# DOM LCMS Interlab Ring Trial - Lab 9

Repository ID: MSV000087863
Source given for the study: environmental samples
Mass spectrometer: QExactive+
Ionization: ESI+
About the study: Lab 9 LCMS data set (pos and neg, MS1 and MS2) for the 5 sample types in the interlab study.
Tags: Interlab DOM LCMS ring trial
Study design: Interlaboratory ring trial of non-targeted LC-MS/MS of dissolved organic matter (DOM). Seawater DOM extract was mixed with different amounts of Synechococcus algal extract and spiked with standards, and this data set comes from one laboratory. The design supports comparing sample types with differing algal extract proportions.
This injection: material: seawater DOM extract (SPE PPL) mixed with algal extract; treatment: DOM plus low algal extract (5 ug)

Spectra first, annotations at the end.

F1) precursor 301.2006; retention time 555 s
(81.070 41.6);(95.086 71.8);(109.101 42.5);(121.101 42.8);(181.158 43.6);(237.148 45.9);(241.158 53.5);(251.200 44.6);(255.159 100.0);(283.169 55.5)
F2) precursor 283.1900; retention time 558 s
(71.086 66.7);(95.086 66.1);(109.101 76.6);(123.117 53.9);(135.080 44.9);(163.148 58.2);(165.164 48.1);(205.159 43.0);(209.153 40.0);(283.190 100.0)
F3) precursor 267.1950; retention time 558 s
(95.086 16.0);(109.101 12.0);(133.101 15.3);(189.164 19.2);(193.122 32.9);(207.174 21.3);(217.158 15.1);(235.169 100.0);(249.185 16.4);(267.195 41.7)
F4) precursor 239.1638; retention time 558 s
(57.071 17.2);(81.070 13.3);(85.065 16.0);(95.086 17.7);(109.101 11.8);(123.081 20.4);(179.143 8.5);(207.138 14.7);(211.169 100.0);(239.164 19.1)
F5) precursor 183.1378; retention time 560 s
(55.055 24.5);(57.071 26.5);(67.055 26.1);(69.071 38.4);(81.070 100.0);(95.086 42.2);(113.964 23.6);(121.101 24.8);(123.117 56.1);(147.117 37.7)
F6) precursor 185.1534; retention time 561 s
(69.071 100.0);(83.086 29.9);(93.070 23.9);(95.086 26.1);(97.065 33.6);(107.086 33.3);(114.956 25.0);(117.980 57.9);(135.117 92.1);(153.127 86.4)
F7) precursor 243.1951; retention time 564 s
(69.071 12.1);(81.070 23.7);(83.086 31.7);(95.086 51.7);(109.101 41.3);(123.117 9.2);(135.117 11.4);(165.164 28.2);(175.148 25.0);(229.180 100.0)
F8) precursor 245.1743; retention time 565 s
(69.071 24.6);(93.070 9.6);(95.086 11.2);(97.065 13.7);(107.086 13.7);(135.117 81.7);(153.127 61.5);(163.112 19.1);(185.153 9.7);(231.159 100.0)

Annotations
F1 (301.2006): Ion formula C16H29O5+; adduct and structure open. This ion alone may not settle the call.
Peak assignments: 255.159 C14H23O4+ (loss of C2H6O) | 237.148 C14H21O3+ (loss of C2H8O2) | 181.158 C12H21O+ | 121.101 C9H13+ | 109.101 C8H13+ | 95.086 C7H11+ | 81.070 C6H9+
F2 (283.1900): Ion formula C16H27O4+; adduct and structure open. (p = 1.00).
Peak assignments: 283.190 C16H27O4+ (precursor) | 209.153 C13H21O2+ (loss of C3H6O2) | 205.159 C14H21O+ (loss of C2H6O3) | 165.164 C12H21+ | 163.148 C12H19+ | 135.080 C9H11O+ | 123.117 C9H15+ | 109.101 C8H13+ | 95.086 C7H11+ | 71.086 C5H11+
F3 (267.1950): Ion formula C16H27O3+; adduct and structure open. (p = 1.00).
Peak assignments: 267.195 C16H27O3+ (precursor) | 249.185 C16H25O2+ (loss of H2O) | 235.169 C15H23O2+ (loss of CH4O) | 217.158 C15H21O+ (loss of CH6O2) | 207.174 C14H23O+ (loss of C2H4O2) | 193.122 C12H17O2+ (loss of C4H10O) | 189.164 C14H21+ (loss of C2H6O3) | 133.101 C10H13+ | 109.101 C8H13+ | 95.086 C7H11+
F4 (239.1638): Ion formula C14H23O3+; adduct and structure open.
Peak assignments: 239.164 C14H23O3+ (precursor) | 211.169 C13H23O2+ (loss of CO) | 207.138 C13H19O2+ (loss of CH4O) | 179.143 C12H19O+ (loss of C2H4O2) | 123.081 C8H11O+ | 109.101 C8H13+ | 95.086 C7H11+ | 85.065 C5H9O+ | 81.070 C6H9+ | 57.071 C4H9+
F5 (183.1378): Ion formula C11H19O2+; adduct and structure open.
Peak assignments: 147.117 C11H15+ (loss of 2 H2O) | 123.117 C9H15+ (loss of C2H4O2) | 121.101 C9H13+ (loss of C2H6O2) | 95.086 C7H11+ (loss of C4H8O2) | 81.070 C6H9+ | 69.071 C5H9+ | 67.055 C5H7+ | 57.071 C4H9+ | 55.055 C4H7+
F6 (185.1534): Ion formula C11H21O2+; adduct and structure open.
Peak assignments: 153.127 C10H17O+ (loss of CH4O) | 135.117 C10H15+ (loss of CH6O2) | 107.086 C8H11+ (loss of C3H10O2) | 97.065 C6H9O+ (loss of C5H12O) | 95.086 C7H11+ (loss of C4H10O2) | 93.070 C7H9+ (loss of C4H12O2) | 83.086 C6H11+ | 69.071 C5H9+
F7 (243.1951): C14H27O3+; most likely C14H26O3 as [M+H]+. No structure assigned. (p = 0.99).
Structure candidates for C14H26O3 [M+H]+, most likely first: 14% methyl 11-oxotridecanoate, CCC(=O)CCCCCCCCCC(=O)OC | 86% not listed
Peak assignments: 229.180 C13H25O3+ (loss of CH2) | 175.148 C13H19+ (loss of CH8O3) | 165.164 C12H21+ (loss of C2H6O3) | 123.117 C9H15+ | 109.101 C8H13+ | 95.086 C7H11+ | 83.086 C6H11+ | 81.070 C6H9+ | 69.071 C5H9+
F8 (245.1743): C13H25O4+; most likely C13H24O4 as [M+H]+. No structure assigned. (p = 1.00).
Structure candidates for C13H24O4 [M+H]+, most likely first: 14% Dimethyl undecanedioate, COC(=O)CCCCCCCCCC(=O)OC | 4% 12-methoxy-12-oxododecanoic acid, COC(=O)CCCCCCCCCCC(=O)O | 82% not listed
Peak assignments: 231.159 C12H23O4+ (loss of CH2) | 185.153 C11H21O2+ (loss of C2H4O2) | 163.112 C11H15O+ (loss of C2H10O3) | 153.127 C10H17O+ (loss of C3H8O3) | 135.117 C10H15+ | 107.086 C8H11+ | 97.065 C6H9O+ | 95.086 C7H11+ | 93.070 C7H9+ | 69.071 C5H9+
